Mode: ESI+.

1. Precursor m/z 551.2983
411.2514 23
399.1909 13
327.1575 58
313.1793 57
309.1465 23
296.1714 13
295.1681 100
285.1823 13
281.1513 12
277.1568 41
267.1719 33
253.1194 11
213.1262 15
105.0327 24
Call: Ion C33H43O7+, likely [M+H]+ of C33H42O7; structure open. Class: Prenol lipids. Estimated probability 0.94. Retention time: 9.8 min.
Peaks: 105.0327 C7H5O+; 213.1262 C15H17O+; 277.1568 C20H21O+; 281.1513 C19H21O2+; 295.1681 C20H23O2+; 309.1465 C20H21O3+; 313.1793 C20H25O3+; 327.1575 C20H23O4+; 411.2514 C26H35O4+

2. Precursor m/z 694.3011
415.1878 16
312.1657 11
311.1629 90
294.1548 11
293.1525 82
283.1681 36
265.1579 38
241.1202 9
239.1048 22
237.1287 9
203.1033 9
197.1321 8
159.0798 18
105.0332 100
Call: Ion C41H44NO9+, likely [M+NH4]+ of C41H40O9; structure open. Class: Prenol lipids. Estimated probability 0.98. Retention time: 9.8 min.
Structure candidates for C41H40O9 [M+NH4]+, most likely first: CC1=CC2C(O)(CC(COC(=O)c3ccccc3)=CC3C4C(C)(C)C4(OC(=O)c4ccccc4)C(OC(=O)c4ccccc4)C(C)C32O)C1=O 21%; CC1=CC2C(=O)C3(C=C(C)C(OC(=O)c4ccccc4)C3(O)C1O)C(C)CC1(OC(=O)c3ccccc3)C2C1(C)COC(=O)c1ccccc1 5%; something else 74%
Peaks: 105.0332 C7H5O+; 159.0798 C11H11O+; 197.1321 C15H17+; 237.1287 C17H17O+; 239.1048 C16H15O2+; 265.1579 C19H21O+; 283.1681 C19H23O2+; 293.1525 C20H21O2+; 311.1629 C20H23O3+; 415.1878 C27H27O4+

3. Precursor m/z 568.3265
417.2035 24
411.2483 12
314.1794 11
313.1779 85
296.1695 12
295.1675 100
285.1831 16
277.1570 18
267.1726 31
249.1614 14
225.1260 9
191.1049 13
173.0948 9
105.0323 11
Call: Ion C33H46NO7+, likely [M+NH4]+ of C33H42O7; structure open. Class: Prenol lipids. Estimated probability 1.00. Retention time: 9.9 min.
Peaks: 105.0323 C7H5O+; 173.0948 C12H13O+; 225.1260 C16H17O+; 267.1726 C19H23O+; 277.1570 C20H21O+; 285.1831 C19H25O2+; 295.1675 C20H23O2+; 313.1779 C20H25O3+

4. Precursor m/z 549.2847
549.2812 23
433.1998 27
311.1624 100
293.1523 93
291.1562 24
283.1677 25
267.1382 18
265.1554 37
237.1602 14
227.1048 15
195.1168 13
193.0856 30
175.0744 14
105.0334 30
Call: Ion formula C33H41O7+; adduct and structure open. Class: Prenol lipids. Estimated probability 0.96. Retention time: 9.6 min.
Peaks: 105.0334 C7H5O+; 175.0744 C11H11O2+; 193.0856 C11H13O3+; 195.1168 C15H15+; 227.1048 C15H15O2+; 267.1382 C18H19O2+; 283.1677 C19H23O2+; 293.1523 C20H21O2+; 311.1624 C20H23O3+; 433.1998 C27H29O5+; 549.2812 C33H41O7+ (precursor)

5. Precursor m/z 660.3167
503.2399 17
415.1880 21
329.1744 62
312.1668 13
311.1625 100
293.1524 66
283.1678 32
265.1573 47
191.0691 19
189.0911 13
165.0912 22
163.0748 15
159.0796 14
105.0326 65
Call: Ion C38H46NO9+, likely [M+NH4]+ of C38H42O9; structure open. Class: Prenol lipids. Estimated probability 0.98. Retention time: 9.7 min.
Peaks: 105.0326 C7H5O+; 159.0796 C11H11O+; 163.0748 C10H11O2+; 165.0912 C10H13O2+; 189.0911 C12H13O2+; 191.0691 C11H11O3+; 265.1573 C19H21O+; 283.1678 C19H23O2+; 293.1524 C20H21O2+; 311.1625 C20H23O3+; 329.1744 C20H25O4+; 415.1880 C27H27O4+; 503.2399 C31H35O6+

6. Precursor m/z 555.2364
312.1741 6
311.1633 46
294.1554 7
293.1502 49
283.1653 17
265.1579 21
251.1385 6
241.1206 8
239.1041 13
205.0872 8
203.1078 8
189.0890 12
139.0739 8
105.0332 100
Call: Ion formula C34H35O7+; adduct and structure open. Estimated probability 0.91. Retention time: 9.9 min.
Peaks: 105.0332 C7H5O+; 203.1078 C13H15O2+; 205.0872 C12H13O3+; 241.1206 C16H17O2+; 265.1579 C19H21O+; 311.1633 C20H23O3+

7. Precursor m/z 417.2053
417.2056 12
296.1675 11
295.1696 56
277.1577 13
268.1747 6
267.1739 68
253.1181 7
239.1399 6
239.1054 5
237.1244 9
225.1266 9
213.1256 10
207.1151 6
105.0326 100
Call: Ion formula C27H29O4+; adduct and structure open. Estimated probability 0.95. Retention time: 9.6 min.
Peaks: 105.0326 C7H5O+; 225.1266 C16H17O+; 239.1054 C16H15O2+; 267.1739 C19H23O+; 277.1577 C20H21O+; 295.1696 C20H23O2+; 417.2056 C27H29O4+ (precursor)

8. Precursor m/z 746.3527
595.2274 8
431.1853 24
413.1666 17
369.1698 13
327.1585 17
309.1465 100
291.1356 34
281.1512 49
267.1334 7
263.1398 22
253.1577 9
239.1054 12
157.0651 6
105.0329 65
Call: Ion C42H52NO11+, likely [M+NH4]+ of C42H48O11; structure open. Estimated probability 0.96. Retention time: 9.7 min.
Peaks: 105.0329 C7H5O+; 157.0651 C11H9O+; 239.1054 C16H15O2+; 253.1577 C18H21O+; 309.1465 C20H21O3+; 327.1585 C20H23O4+; 369.1698 C22H25O5+; 413.1666 C19H27NO9+•; 431.1853 C27H27O5+

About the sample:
Sample origin: Euphorbia cyparissias
Mass spectrometer: Maxis II q-TOF
Preparation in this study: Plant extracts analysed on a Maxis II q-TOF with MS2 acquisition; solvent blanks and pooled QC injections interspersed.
Project: Various plant parts
Repository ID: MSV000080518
